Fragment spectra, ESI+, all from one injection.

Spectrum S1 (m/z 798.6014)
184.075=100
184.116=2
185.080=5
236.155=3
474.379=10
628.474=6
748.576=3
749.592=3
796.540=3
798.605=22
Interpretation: Composition C45H85NO8P+; not identified further. Likely class: Glycerophospholipids. RT = 8.1 min.
Peak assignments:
  184.075 = C12H10NO+
  798.605 = C45H85NO8P+ precursor

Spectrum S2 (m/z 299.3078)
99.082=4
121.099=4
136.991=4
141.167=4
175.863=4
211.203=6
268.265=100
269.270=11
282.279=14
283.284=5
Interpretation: Ion C18H39N2O+, likely [M+H]+ of C18H38N2O; structure open. RT = 5.5 min.
Candidates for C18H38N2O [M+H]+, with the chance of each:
  N-[3-(methylamino)propyl]tetradecanamide, CCCCCCCCCCCCCC(=O)NCCCNC (0.50)
  none of these (0.50)
Peak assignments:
  211.203 = C14H27O+ loss of C4H12N2
  268.265 = C17H34NO+ loss of CH5N
  282.279 = C18H36NO+ loss of NH3

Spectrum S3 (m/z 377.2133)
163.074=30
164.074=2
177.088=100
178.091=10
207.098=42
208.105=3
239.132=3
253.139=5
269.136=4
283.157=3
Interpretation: [M+H]+ of C14H28N6O6; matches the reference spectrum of COCN(CO)c1nc(N(COC)COC)nc(N(COC)COC)n1. RT = 3.7 min.
Peak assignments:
  177.088 = C7H9N6+
  253.139 = C9H21N2O6+

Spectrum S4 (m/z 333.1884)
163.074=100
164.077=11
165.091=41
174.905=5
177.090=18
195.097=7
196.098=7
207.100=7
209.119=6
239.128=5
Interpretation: Ion C12H25N6O5+, likely [M+H]+ of C12H24N6O5; structure open. RT = 3.3 min.
Candidates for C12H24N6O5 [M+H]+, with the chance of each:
  COCN(COC)c1nc(NCO)nc(N(COC)COC)n1 (0.47)
  COCNc1nc(N(CO)COC)nc(N(COC)COC)n1 (0.30)
  none of these (0.23)
Peak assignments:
  195.097 = C6H15N2O5+

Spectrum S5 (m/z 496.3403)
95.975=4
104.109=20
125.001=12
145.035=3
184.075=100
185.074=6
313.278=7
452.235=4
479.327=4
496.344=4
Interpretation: Composition C24H51NO7P+; not identified further. Likely class: Glycerophospholipids. RT = 6.0 min.
Peak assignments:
  184.075 = C12H10NO+
  496.344 = C24H51NO7P+ precursor

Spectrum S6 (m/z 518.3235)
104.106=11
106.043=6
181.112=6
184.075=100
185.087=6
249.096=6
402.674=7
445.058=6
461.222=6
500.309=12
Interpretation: Fragments are those of a lysophosphatidylcholine. Mass fits LPC 18:3, C26H48NO7P, as [M+H]+. RT = 5.6 min.
Peak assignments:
  104.106 = C5H14NO+
  184.075 = C12H10NO+
  500.309 = C26H47NO6P+ loss of H2O

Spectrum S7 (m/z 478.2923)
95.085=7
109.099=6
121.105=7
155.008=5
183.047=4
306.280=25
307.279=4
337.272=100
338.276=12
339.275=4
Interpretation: Lipid: LPE 18:2 (C23H44NO7P, [M+H]+). RT = 5.8 min.
Peak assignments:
  95.085 = C7H11+
  306.280 = C20H36NO+
  337.272 = C21H37O3+

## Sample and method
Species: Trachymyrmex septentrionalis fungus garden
Instrument: maXis
Run details: method: C18 UHPLC, maXis Q-TOF ESI; material: fungus garden; extract: DCM:MeOH 2:1
Dataset: 20180213 NSF FGA metadata MassIVE
Keywords: Fungus-growing Ants, Trachymyrmex septentrionalis
MassIVE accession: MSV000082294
